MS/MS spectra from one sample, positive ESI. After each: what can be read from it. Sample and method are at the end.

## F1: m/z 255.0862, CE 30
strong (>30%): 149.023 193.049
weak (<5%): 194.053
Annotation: C12H15O6+; most likely C12H14O6 as [M+H]+. No structure assigned. Likely class: Benzene and substituted derivatives. (p = 0.99). Eluted at 434 s.
Candidates for C12H14O6 [M+H]+, with the chance of each: Bis(2-Hydroxyethyl) terephthalate, O=C(OCCO)c1ccc(C(=O)OCCO)cc1: 31%; bis(2-hydroxyethyl) benzene-1,2-dicarboxylate, O=C(OCCO)c1ccccc1C(=O)OCCO: 16%; something else: 53%
Peaks: 193.049 = C10H9O4+ (C2H6O2 lost); 149.023 = C8H5O3+ (C4H10O3 lost)

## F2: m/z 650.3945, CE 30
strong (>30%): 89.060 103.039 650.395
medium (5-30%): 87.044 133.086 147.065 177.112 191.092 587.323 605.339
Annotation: C28H60NO15+; most likely C28H56O15 as [M+NH4]+. No structure assigned. Likely class: Carboxylic acids and derivatives. (p = 0.95). Eluted at 435 s.
Candidates for C28H56O15 [M+NH4]+, with the chance of each: CCOC(=O)COCCOCCOCCOCCOCCOCCOCCOCCOCCOCCOCCOCCO (in silico): 6%; COC(=O)CCOCCOCCOCCOCCOCCOCCOCCOCCOCCOCCOCCOCCO: 4%; something else: 90%
Peaks: 650.395 = C28H60NO15+ precursor; 605.339 = C26H53O15+ (C2H7N lost); 191.092 = C8H15O5+; 177.112 = C8H17O4+; 147.065 = C6H11O4+; 103.039 = C4H7O3+; 89.060 = C4H9O2+; 87.044 = C4H7O2+

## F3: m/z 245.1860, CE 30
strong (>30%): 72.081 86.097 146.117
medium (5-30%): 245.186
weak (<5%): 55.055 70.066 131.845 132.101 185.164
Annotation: C12H25N2O3+; most likely C12H24N2O3 as [M+H]+. No structure assigned. Likely class: Carboxylic acids and derivatives. (p = 1.00). Eluted at 412 s.
Peaks: 245.186 = C12H25N2O3+ precursor; 185.164 = C10H21N2O+ (C2H4O2 lost); 146.117 = C7H16NO2+ (C5H9NO lost); 132.101 = C6H14NO2+ (C6H11NO lost); 86.097 = C5H12N+ (C7H13NO3 lost); 72.081 = C4H10N+ (C8H15NO3 lost); 55.055 = C4H7+ (C8H18N2O3 lost)

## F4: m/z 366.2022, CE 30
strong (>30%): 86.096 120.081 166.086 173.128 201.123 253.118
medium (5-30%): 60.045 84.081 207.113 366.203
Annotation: C18H28N3O5+; most likely C18H27N3O5 as [M+H]+. No structure assigned. Likely class: Polypeptides. (p = 0.97). Eluted at 423 s.
Candidates for C18H27N3O5 [M+H]+, with the chance of each: Ile-Ser-Phe, CCC(C)C(N)C(=O)NC(CO)C(=O)NC(Cc1ccccc1)C(=O)O: 50%; Leu-Ser-Phe, CC(C)CC(N)C(=O)NC(CO)C(=O)NC(Cc1ccccc1)C(=O)O: 12%; something else: 38%
Peaks: 366.203 = C18H28N3O5+ precursor; 253.118 = C12H17N2O4+ (C6H11NO lost); 207.113 = C11H15N2O2+ (C7H13NO3 lost); 201.123 = C9H17N2O3+ (C9H11NO2 lost); 173.128 = C8H17N2O2+ (C10H11NO3 lost); 166.086 = C9H12NO2+; 120.081 = C8H10N+; 86.096 = C5H12N+; 84.081 = C5H10N+; 60.045 = C2H6NO+

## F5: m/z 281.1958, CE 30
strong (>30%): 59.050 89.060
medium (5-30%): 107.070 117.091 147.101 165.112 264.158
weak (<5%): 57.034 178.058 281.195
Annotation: C13H29O6+; most likely C13H28O6 as [M+H]+. No structure assigned. (p = 0.98). Eluted at 411 s.
Candidates for C13H28O6 [M+H]+, with the chance of each: COCC(O)COC(C)COC(C)COC(C)CO: 35%; something else: 65%
Peaks: 281.195 = C13H29O6+ precursor; 165.112 = C7H17O4+ (C6H12O2 lost); 147.101 = C7H15O3+ (C6H14O3 lost); 117.091 = C6H13O2+ (C7H16O4 lost); 107.070 = C4H11O3+ (C9H18O3 lost); 89.060 = C4H9O2+ (C9H20O4 lost); 59.050 = C3H7O+; 57.034 = C3H5O+

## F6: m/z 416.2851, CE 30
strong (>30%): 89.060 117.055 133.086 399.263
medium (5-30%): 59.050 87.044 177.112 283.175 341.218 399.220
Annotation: C18H42NO9+; most likely C18H38O9 as [M+NH4]+. No structure assigned. Likely class: Organooxygen compounds. (p = 0.95). Eluted at 422 s.
Candidates for C18H38O9 [M+NH4]+, with the chance of each: CC(O)COC(C)COCCOCCOCCOCCOCCOCCO (in silico): 13%; COCCOCCOCCOCCOCCOCCOCCOCCCO: 5%; COCCOCCOCCOCCOCCOCCOCCOCCOC: 5%; CC(CO)OCC(C)OCCOCCOCCOCCOCCOCCO (in silico): 3%; something else: 74%
Peaks: 341.218 = C15H33O8+ (C3H9NO lost); 283.175 = C12H27O7+ (C6H15NO2 lost); 177.112 = C8H17O4+; 117.055 = C5H9O3+; 89.060 = C4H9O2+; 87.044 = C4H7O2+; 59.050 = C3H7O+

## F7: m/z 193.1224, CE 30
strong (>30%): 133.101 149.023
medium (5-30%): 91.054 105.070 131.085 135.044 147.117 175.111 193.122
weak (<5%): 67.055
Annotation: Ion formula C12H17O2+; adduct and structure open. (p = 1.00). Eluted at 428 s.
Candidates for C12H16O2 [M+H]+, with the chance of each: CC(=O)OC1CC2CC1C1CC=CC21: 10%; C=C(C)C1C=CC2(C)OC(=O)CC2C1: 6%; something else: 84%
Peaks: 193.122 = C12H17O2+ precursor; 175.111 = C12H15O+ (H2O lost); 147.117 = C11H15+ (CH2O2 lost); 135.044 = C8H7O2+ (C4H10 lost); 131.085 = C10H11+ (C2H6O2 lost); 105.070 = C8H9+ (C4H8O2 lost); 91.054 = C7H7+ (C5H10O2 lost); 67.055 = C5H7+ (C7H10O2 lost)

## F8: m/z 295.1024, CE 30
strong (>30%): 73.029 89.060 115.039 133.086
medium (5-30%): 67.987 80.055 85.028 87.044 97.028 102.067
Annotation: Ion formula probably C11H19O9+. (p = 0.84). Eluted at 435 s.
Candidates for C11H20O10 [M+H-H2O]+, with the chance of each: Vicianose, OC1COC(OCC2OC(O)C(O)C(O)C2O)C(O)C1O: 7%; OCC1OC(CO)(OC2OCC(O)C(O)C2O)C(O)C1O: 3%; something else: 90%
Peaks: 115.039 = C5H7O3+ (C6H12O6 lost); 97.028 = C5H5O2+ (C6H14O7 lost); 89.060 = C4H9O2+; 87.044 = C4H7O2+; 85.028 = C4H5O2+; 73.029 = C3H5O2+

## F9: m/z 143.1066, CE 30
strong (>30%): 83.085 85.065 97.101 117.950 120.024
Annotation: Ion formula C8H15O2+; adduct and structure open. (p = 0.99). Eluted at 419 s.
Candidates for C8H14O2 [M+H]+, with the chance of each: 6-Methylheptan-2,4-dione, CC(=O)CC(=O)CC(C)C: 47%; something else: 53%
Peaks: 97.101 = C7H13+ (CH2O2 lost); 85.065 = C5H9O+ (C3H6O lost); 83.085 = C6H11+ (C2H4O2 lost)

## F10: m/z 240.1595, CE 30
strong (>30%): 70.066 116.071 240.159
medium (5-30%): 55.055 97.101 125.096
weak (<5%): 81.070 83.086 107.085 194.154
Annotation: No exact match. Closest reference: 3-hydroxylauroyl proline, CCCCCCCCCC(O)CC(=O)N1CCCC1C(=O)O ([M+H-H2O]+ 296.2220), shifted by -56.0626 (-C4H8). That gives C13H22NO3+. Treat the relationship as a lead only. Eluted at 424 s.
Peaks: 240.159 = C13H22NO3+ precursor; 194.154 = C12H20NO+ (CH2O2 lost); 125.096 = C8H13O+ (C5H9NO2 lost); 116.071 = C5H10NO2+ (C8H12O lost); 107.085 = C8H11+ (C5H11NO3 lost); 97.101 = C7H13+ (C6H9NO3 lost); 83.086 = C6H11+ (C7H11NO3 lost); 81.070 = C6H9+ (C7H13NO3 lost); 70.066 = C4H8N+ (C9H14O3 lost); 55.055 = C4H7+ (C9H15NO3 lost)

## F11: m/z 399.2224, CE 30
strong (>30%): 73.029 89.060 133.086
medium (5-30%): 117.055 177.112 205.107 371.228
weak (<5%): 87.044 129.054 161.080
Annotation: C17H35O10+; most likely C17H34O10 as [M+H]+. No structure assigned. (p = 0.91). Eluted at 411 s.
Candidates for C17H34O10 [M+H]+, with the chance of each: O=COCCOCCOCCOCCOCCOCCOCCOCCO (in silico): 17%; O=C(O)CCOCCOCCOCCOCCOCCOCCOCCO: 15%; something else: 68%
Peaks: 371.228 = C16H35O9+ (CO lost); 205.107 = C9H17O5+ (C8H18O5 lost); 177.112 = C8H17O4+; 117.055 = C5H9O3+; 89.060 = C4H9O2+; 87.044 = C4H7O2+; 73.029 = C3H5O2+

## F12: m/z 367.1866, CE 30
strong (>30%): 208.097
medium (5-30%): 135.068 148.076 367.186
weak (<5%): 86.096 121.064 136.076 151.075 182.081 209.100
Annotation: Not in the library, but it fragments like a known compound (CC(NC(Cc1ccc(O)cc1)C(=O)O)C(=O)O) offset by +113.0841 = +C6H11NO. Likely C18H26N2O6, observed as [M+H]+. The formula is firmer than the structure. Eluted at 414 s.
Peaks: 367.186 = C18H27N2O6+ precursor; 208.097 = C11H14NO3+ (C7H13NO3 lost); 151.075 = C9H11O2+; 148.076 = C9H10NO+; 121.064 = C8H9O+

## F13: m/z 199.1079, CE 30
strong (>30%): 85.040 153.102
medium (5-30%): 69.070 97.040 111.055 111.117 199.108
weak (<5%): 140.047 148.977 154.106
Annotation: C9H15N2O3+; most likely C9H14N2O3 as [M+H]+. No structure assigned. Likely class: Carboxylic acids and derivatives. (p = 0.95). Eluted at 425 s.
Candidates for C9H14N2O3 [M+H]+, with the chance of each: 2-[(2-isocyanoacetyl)amino]-4-methylpentanoic acid, [C-]#[N+]CC(=O)NC(CC(C)C)C(=O)O: 25%; 4-methyl-2-(2-oxo-1H-imidazol-3-yl)pentanoic acid, CC(C)CC(C(=O)O)n1cc[nH]c1=O: 7%; something else: 68%
Peaks: 199.108 = C9H15N2O3+ precursor; 153.102 = C8H13N2O+ (CH2O2 lost); 111.117 = C8H15+ (CN2O3 lost); 111.055 = C5H7N2O+ (C4H8O2 lost); 97.040 = C4H5N2O+ (C5H10O2 lost); 85.040 = C3H5N2O+ (C6H10O2 lost); 69.070 = C5H9+ (C4H6N2O3 lost)

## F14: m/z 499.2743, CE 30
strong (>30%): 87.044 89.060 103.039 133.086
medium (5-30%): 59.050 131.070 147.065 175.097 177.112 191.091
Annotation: Ion formula C22H43O12+; adduct and structure open. (p = 0.98). Eluted at 406 s.
Peaks: 191.091 = C8H15O5+; 177.112 = C8H17O4+; 175.097 = C8H15O4+; 147.065 = C6H11O4+; 131.070 = C6H11O3+; 103.039 = C4H7O3+; 89.060 = C4H9O2+; 87.044 = C4H7O2+; 59.050 = C3H7O+

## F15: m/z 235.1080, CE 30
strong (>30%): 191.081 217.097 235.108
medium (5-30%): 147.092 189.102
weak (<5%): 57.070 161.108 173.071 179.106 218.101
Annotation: Ion formula C12H15N2O3+; adduct and structure open. (p = 1.00). Eluted at 427 s.
Peaks: 235.108 = C12H15N2O3+ precursor; 217.097 = C12H13N2O2+ (H2O lost); 191.081 = C10H11N2O2+ (C2H4O lost); 189.102 = C11H13N2O+ (CH2O2 lost); 179.106 = C11H15O2+ (CN2O lost); 173.071 = C10H9N2O+ (C2H6O2 lost); 161.108 = C10H13N2+ (C2H2O3 lost); 147.092 = C9H11N2+ (C3H4O3 lost)

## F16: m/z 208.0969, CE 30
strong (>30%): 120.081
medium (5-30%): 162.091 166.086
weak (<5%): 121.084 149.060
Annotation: [M+H]+ of N-acetylphenylalanine (C11H13NO3); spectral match. CC(=O)NC(Cc1ccccc1)C(=O)O. Belongs to Organic acids and derivatives > Carboxylic acids and derivatives. Eluted at 428 s.
Peaks: 166.086 = C9H12NO2+ (C2H2O lost); 162.091 = C10H12NO+ (CH2O2 lost); 149.060 = C9H9O2+ (*C(Cc1ccccc1)C(=O)O); 120.081 = C8H10N+ phenylalanine immonium

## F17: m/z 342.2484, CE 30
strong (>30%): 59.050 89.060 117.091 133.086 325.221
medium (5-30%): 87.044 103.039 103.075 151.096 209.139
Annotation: C15H36NO7+; most likely C15H32O7 as [M+NH4]+. No structure assigned. Likely class: Organooxygen compounds. (p = 0.96). Eluted at 435 s.
Candidates for C15H32O7 [M+NH4]+, with the chance of each: OCCCOCCCOCCCOCCOCCOCCO (in silico): 13%; CC(CO)OCC(C)OCC(C)OCCOCCOCCO (in silico): 3%; something else: 84%
Peaks: 325.221 = C15H33O7+ (NH3 lost); 209.139 = C9H21O5+ (C6H15NO2 lost); 151.096 = C6H15O4+ (C9H21NO3 lost); 117.091 = C6H13O2+; 103.075 = C5H11O2+; 103.039 = C4H7O3+; 89.060 = C4H9O2+; 87.044 = C4H7O2+; 59.050 = C3H7O+

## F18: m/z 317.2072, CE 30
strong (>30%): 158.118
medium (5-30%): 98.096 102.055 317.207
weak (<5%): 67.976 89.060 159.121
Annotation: C15H29N2O5+; most likely C15H28N2O5 as [M+H]+. No structure assigned. Likely class: Carboxylic acids and derivatives. (p = 0.98). Eluted at 432 s.
Peaks: 317.207 = C15H29N2O5+ precursor; 158.118 = C8H16NO2+ (C7H13NO3 lost); 102.055 = C4H8NO2+; 98.096 = C6H12N+

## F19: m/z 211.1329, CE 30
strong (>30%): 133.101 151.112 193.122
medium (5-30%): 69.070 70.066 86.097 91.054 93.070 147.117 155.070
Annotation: [M+H]+, C12H18O3, CCC=CCC1C(=O)CCC1CC(=O)O, Jasmonic acid [level 2] A positional isomer or stereoisomer could give the same spectrum. (Lipids and lipid-like molecules / Fatty Acyls). Eluted at 409 s.
Peaks: 193.122 = C12H17O2+ (H2O lost); 155.070 = C8H11O3+ (*CC1C(=O)CCC1CC(=O)O); 151.112 = C10H15O+ (*C1CCC(=O)C1CC=CCC); 147.117 = C11H15+ (CH2O2 + H2O lost); 93.070 = C7H9+ (C5H10O3 lost); 91.054 = C7H7+ (C5H12O3 lost); 69.070 = C5H9+ (*CC=CCC)

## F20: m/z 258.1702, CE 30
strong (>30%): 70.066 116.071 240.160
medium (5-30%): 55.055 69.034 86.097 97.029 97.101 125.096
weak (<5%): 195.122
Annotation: C13H24NO4+; most likely C13H23NO4 as [M+H]+. No structure assigned. Likely class: Carboxylic acids and derivatives. (p = 0.78). Eluted at 426 s.
Candidates for C13H23NO4 [M+H]+, with the chance of each: CCCCCC(O)CC(=O)N1CCCC1C(=O)O (in silico): 15%; something else: 85%
Peaks: 240.160 = C13H22NO3+ (H2O lost); 125.096 = C8H13O+ (C5H11NO3 lost); 116.071 = C5H10NO2+ (C8H14O2 lost); 97.101 = C7H13+ (C6H11NO4 lost); 97.029 = C5H5O2+ (C8H19NO2 lost); 86.097 = C5H12N+ (C8H12O4 lost); 70.066 = C4H8N+ (C9H16O4 lost); 69.034 = C4H5O+ (C9H19NO3 lost); 55.055 = C4H7+

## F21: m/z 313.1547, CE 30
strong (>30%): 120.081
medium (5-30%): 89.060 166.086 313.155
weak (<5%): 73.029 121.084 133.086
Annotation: Phe-Phe, NC(Cc1ccccc1)C(=O)NC(Cc1ccccc1)C(=O)O or a close isomer (C18H20N2O3, [M+H]+). Likely class: Carboxylic acids and derivatives. (p = 0.95). Eluted at 427 s.
Candidates for C18H20N2O3 [M+H]+, with the chance of each: Phe-Phe, NC(Cc1ccccc1)C(=O)NC(Cc1ccccc1)C(=O)O: 95%; something else: 5%
Peaks: 313.155 = C18H21N2O3+ precursor; 166.086 = C9H12NO2+ (C9H9NO lost); 120.081 = C8H10N+ (C10H11NO3 lost)

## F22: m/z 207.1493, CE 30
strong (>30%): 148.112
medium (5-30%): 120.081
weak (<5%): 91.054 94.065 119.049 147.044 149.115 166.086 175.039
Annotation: Ion formula C12H19N2O+; adduct and structure open. (p = 0.98). Eluted at 424 s.
Peaks: 148.112 = C10H14N+ (C2H5NO lost); 120.081 = C8H10N+ (C4H9NO lost)

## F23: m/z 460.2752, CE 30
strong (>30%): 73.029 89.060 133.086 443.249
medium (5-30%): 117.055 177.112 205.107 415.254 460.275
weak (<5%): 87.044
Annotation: C19H42NO11+; most likely C19H38O11 as [M+NH4]+. No structure assigned. Likely class: Carboxylic acids and derivatives. (p = 0.95). Eluted at 427 s.
Candidates for C19H38O11 [M+NH4]+, with the chance of each: O=COCCOCCOCCOCCOCCOCCOCCOCCOCCO (in silico): 21%; something else: 79%
Peaks: 460.275 = C19H42NO11+ precursor; 443.249 = C19H39O11+ (NH3 lost); 415.254 = C18H39O10+ (CH3NO lost); 205.107 = C9H17O5+; 177.112 = C8H17O4+; 117.055 = C5H9O3+; 89.060 = C4H9O2+; 87.044 = C4H7O2+; 73.029 = C3H5O2+

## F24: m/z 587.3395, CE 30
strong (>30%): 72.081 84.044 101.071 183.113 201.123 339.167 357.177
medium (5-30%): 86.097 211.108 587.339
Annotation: C26H47N6O9+; most likely C26H46N6O9 as [M+H]+. No structure assigned. Likely class: Carboxylic acids and derivatives. (p = 0.94). Eluted at 409 s.
Peaks: 587.339 = C26H47N6O9+ precursor; 357.177 = C15H25N4O6+; 339.167 = C15H23N4O5+; 211.108 = C10H15N2O3+; 201.123 = C9H17N2O3+; 183.113 = C9H15N2O2+; 101.071 = C4H9N2O+; 86.097 = C5H12N+; 84.044 = C4H6NO+; 72.081 = C4H10N+

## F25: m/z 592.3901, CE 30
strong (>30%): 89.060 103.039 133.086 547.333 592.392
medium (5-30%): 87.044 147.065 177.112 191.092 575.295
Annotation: C26H58NO13+; most likely C26H54O13 as [M+NH4]+. No structure assigned. Likely class: Organooxygen compounds. (p = 0.90). Eluted at 416 s.
Peaks: 592.392 = C26H58NO13+ precursor; 547.333 = C24H51O13+ (C2H7N lost); 191.092 = C8H15O5+; 177.112 = C8H17O4+; 147.065 = C6H11O4+; 103.039 = C4H7O3+; 89.060 = C4H9O2+; 87.044 = C4H7O2+

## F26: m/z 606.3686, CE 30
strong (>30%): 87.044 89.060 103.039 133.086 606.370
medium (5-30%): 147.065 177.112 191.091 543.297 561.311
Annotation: C26H56NO14+; most likely C26H52O14 as [M+NH4]+. No structure assigned. (p = 0.97). Eluted at 421 s.
Candidates for C26H52O14 [M+NH4]+, with the chance of each: CCOC(=O)COCCOCCOCCOCCOCCOCCOCCOCCOCCOCCOCCO (in silico): 11%; COC(=O)CCOCCOCCOCCOCCOCCOCCOCCOCCOCCOCCOCCO: 6%; something else: 83%
Peaks: 606.370 = C26H56NO14+ precursor; 561.311 = C24H49O14+ (C2H7N lost); 191.091 = C8H15O5+; 177.112 = C8H17O4+; 147.065 = C6H11O4+; 103.039 = C4H7O3+; 89.060 = C4H9O2+; 87.044 = C4H7O2+

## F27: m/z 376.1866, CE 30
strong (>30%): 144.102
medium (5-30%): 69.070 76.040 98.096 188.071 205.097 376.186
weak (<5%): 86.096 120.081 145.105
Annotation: C19H26N3O5+; most likely C19H25N3O5 as [M+H]+. No structure assigned. Likely class: Carboxylic acids and derivatives. (p = 1.00). Eluted at 408 s.
Candidates for C19H25N3O5 [M+H]+, with the chance of each: CCC(C)C(NCC(=O)O)C(=O)NC(Cc1c[nH]c2ccccc12)C(=O)O (in silico): 12%; something else: 88%
Peaks: 376.186 = C19H26N3O5+ precursor; 205.097 = C11H13N2O2+ (C8H13NO3 lost); 188.071 = C11H10NO2+ (C8H16N2O3 lost); 144.102 = C7H14NO2+; 98.096 = C6H12N+; 86.096 = C5H12N+; 76.040 = C2H6NO2+; 69.070 = C5H9+

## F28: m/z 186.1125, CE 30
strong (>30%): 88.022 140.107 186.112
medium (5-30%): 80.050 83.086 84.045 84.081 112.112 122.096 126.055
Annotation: Ion formula C9H16NO3+; adduct and structure open. (p = 0.99). Eluted at 414 s.
Peaks: 186.112 = C9H16NO3+ precursor; 140.107 = C8H14NO+ (CH2O2 lost); 126.055 = C6H8NO2+ (C3H8O lost); 122.096 = C8H12N+ (CH2O2 + H2O lost); 112.112 = C7H14N+ (C2H2O3 lost); 84.081 = C5H10N+ (C4H6O3 lost); 84.045 = C4H6NO+ (C5H10O2 lost); 83.086 = C6H11+ (C3H5NO3 lost); 80.050 = C5H6N+ (C4H10O3 lost)

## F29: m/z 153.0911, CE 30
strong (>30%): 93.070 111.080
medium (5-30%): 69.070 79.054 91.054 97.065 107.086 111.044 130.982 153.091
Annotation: Ion formula C9H13O2+; adduct and structure open. (p = 1.00). Eluted at 423 s.
Peaks: 153.091 = C9H13O2+ precursor; 111.080 = C7H11O+ (C2H2O lost); 111.044 = C6H7O2+ (C3H6 lost); 107.086 = C8H11+ (CH2O2 lost); 97.065 = C6H9O+ (C3H4O lost); 93.070 = C7H9+ (C2H4O2 lost); 91.054 = C7H7+ (C2H6O2 lost); 79.054 = C6H7+ (C3H6O2 lost); 69.070 = C5H9+ (C4H4O2 lost)

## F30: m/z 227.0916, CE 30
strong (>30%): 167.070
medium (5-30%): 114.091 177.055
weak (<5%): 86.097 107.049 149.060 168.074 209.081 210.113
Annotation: C11H15O5+; most likely C11H14O5 as [M+H]+. No structure assigned. (p = 0.95). Eluted at 415 s.
Peaks: 209.081 = C11H13O4+ (H2O lost); 177.055 = C10H9O3+ (CH6O2 lost); 167.070 = C9H11O3+ (C2H4O2 lost); 149.060 = C9H9O2+ (C2H6O3 lost)

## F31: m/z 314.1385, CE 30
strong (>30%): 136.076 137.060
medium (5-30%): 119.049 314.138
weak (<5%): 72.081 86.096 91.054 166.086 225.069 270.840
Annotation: Ion formula C18H20NO4+; adduct and structure open. (p = 1.00). Eluted at 411 s.
Peaks: 314.138 = C18H20NO4+ precursor; 166.086 = C9H12NO2+ (C9H8O2 lost); 137.060 = C8H9O2+ (C10H11NO2 lost); 136.076 = C8H10NO+ (C10H10O3 lost); 119.049 = C8H7O+ (C10H13NO3 lost); 91.054 = C7H7+

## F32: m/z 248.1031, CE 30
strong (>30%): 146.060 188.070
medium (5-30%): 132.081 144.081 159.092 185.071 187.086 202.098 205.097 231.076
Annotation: [M+H]+ of C12H13N3O3; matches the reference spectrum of NC(=O)NC(Cc1c[nH]c2ccccc12)C(=O)O. Eluted at 414 s.
Peaks: 231.076 = C12H11N2O3+ (NH3 lost); 205.097 = C11H13N2O2+ (HNCO lost); 202.098 = C11H12N3O+ (CH2O2 lost); 188.070 = C11H10NO2+ (*C(Cc1c[nH]c2ccccc12)C(=O)O); 187.086 = C11H11N2O+ (CH3NO2 lost); 185.071 = C11H9N2O+ (CH5NO2 lost); 159.092 = C10H11N2+ tryptophan immonium; 146.060 = C9H8NO+ (C3H6N2O2 lost); 144.081 = C10H10N+ (C2H4N2O3 lost); 132.081 = C9H10N+ (*Cc1c[nH]c2ccccc12)

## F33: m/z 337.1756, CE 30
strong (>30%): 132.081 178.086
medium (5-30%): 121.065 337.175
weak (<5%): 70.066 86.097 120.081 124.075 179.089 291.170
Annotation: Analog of H-Tyr-Leu-OH (CC(C)CC(NC(=O)C(N)Cc1ccc(O)cc1)C(=O)O); mass difference +42.0106, +C2H2O. Formula C17H24N2O5, [M+H]+. Treat the relationship as a lead only. Eluted at 433 s.
Peaks: 337.175 = C17H25N2O5+ precursor; 291.170 = C16H23N2O3+ (CH2O2 lost); 178.086 = C10H12NO2+ (C7H13NO3 lost); 121.065 = C8H9O+; 120.081 = C8H10N+; 86.097 = C5H12N+; 70.066 = C4H8N+

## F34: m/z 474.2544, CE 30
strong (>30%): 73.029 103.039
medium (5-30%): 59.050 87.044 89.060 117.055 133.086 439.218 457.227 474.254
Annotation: Ion formula C19H40NO12+; adduct and structure open. Likely class: Carboxylic acids and derivatives. (p = 0.95). Eluted at 432 s.
Peaks: 474.254 = C19H40NO12+ precursor; 457.227 = C19H37O12+ (NH3 lost); 439.218 = C19H35O11+ (H2O + NH3 lost); 117.055 = C5H9O3+; 103.039 = C4H7O3+; 89.060 = C4H9O2+; 87.044 = C4H7O2+; 73.029 = C3H5O2+; 59.050 = C3H7O+

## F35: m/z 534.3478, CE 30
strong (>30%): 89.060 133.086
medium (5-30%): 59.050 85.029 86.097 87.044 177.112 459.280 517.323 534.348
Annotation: C23H52NO12+; most likely C23H48O12 as [M+NH4]+. No structure assigned. Likely class: Organooxygen compounds. (p = 0.96). Eluted at 432 s.
Candidates for C23H48O12 [M+NH4]+, with the chance of each: CC(O)COCCOCCOCCOCCOCCOCCOCCOCCOCCOCCO: 30%; COCCOCCOCCOCCOCCOCCOCCOCCOCCOCCOCCO: 28%; OCCCOCCOCCOCCOCCOCCOCCOCCOCCOCCOCCO: 12%; CC(CO)OCCOCCOCCOCCOCCOCCOCCOCCOCCOCCO (in silico): 3%; something else: 27%
Peaks: 534.348 = C23H52NO12+ precursor; 517.323 = C23H49O12+ (NH3 lost); 459.280 = C20H43O11+ (C3H9NO lost); 177.112 = C8H17O4+; 89.060 = C4H9O2+; 87.044 = C4H7O2+; 85.029 = C4H5O2+; 59.050 = C3H7O+

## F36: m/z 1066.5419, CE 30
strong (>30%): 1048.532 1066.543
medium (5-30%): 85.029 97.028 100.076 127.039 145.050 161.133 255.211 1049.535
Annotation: C50H84NO23+; most likely C50H83NO23 as [M+H]+. No structure assigned. Likely class: Steroids and steroid derivatives. (p = 0.94). Eluted at 406 s.
Candidates for C50H83NO23 [M+H]+, with the chance of each: CC1CNC2C(C)C3C(CC4C5CCC6CC(OC7OC(CO)C(OC8OC(CO)C(O)C(OC9OCC(O)C(O)C9O)C8OC8OC(CO)C(O)C(O)C8O)C(O)C7O)CCC6(C)C5CCC43C)OC2(O)C1O: 21%; CC1C2C(CC3C4CCC5CC(OC6OC(CO)C(OC7OC(CO)C(O)C(OC8OCC(O)C(O)C8O)C7OC7OC(CO)C(O)C(O)C7O)C(O)C6O)CCC5(C)C4CCC32C)OC12NCC(CO)CC2O (in silico): 3%; something else: 76%
Peaks: 1066.543 = C50H84NO23+ precursor; 1048.532 = C50H82NO22+ (H2O lost); 255.211 = C19H27+; 161.133 = C12H17+; 145.050 = C6H9O4+; 127.039 = C6H7O3+; 100.076 = C5H10NO+; 97.028 = C5H5O2+; 85.029 = C4H5O2+

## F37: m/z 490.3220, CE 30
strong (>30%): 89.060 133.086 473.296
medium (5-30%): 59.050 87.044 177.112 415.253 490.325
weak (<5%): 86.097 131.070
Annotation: C21H48NO11+; most likely C21H44O11 as [M+NH4]+. No structure assigned. Likely class: Organooxygen compounds. (p = 0.94). Eluted at 417 s.
Candidates for C21H44O11 [M+NH4]+, with the chance of each: COCCOCCOCCOCCOCCOCCOCCOCCOCCOCCO: 30%; OCCOCCOCCOCCOCCCOCCOCCOCCOCCOCCO (in silico): 3%; CC(O)COCCOCCOCCOCCOCCOCCOCCOCCOCCO: 3%; something else: 64%
Peaks: 490.325 = C21H48NO11+ precursor; 473.296 = C21H45O11+ (NH3 lost); 415.253 = C18H39O10+ (C3H9NO lost); 177.112 = C8H17O4+; 89.060 = C4H9O2+; 87.044 = C4H7O2+; 59.050 = C3H7O+

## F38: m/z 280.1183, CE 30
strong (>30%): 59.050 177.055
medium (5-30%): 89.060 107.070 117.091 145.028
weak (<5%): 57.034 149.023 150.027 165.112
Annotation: Ion formula C14H18NO5+; adduct and structure open. (p = 0.96). Eluted at 415 s.
Peaks: 177.055 = C10H9O3+ (C4H9NO2 lost); 145.028 = C9H5O2+ (C5H13NO3 lost); 117.091 = C6H13O2+ (C8H5NO3 lost); 107.070 = C4H11O3+ (C10H7NO2 lost); 89.060 = C4H9O2+ (C10H9NO3 lost); 59.050 = C3H7O+

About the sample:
Acquired on: Thermo Scientific Q Exactive Plus
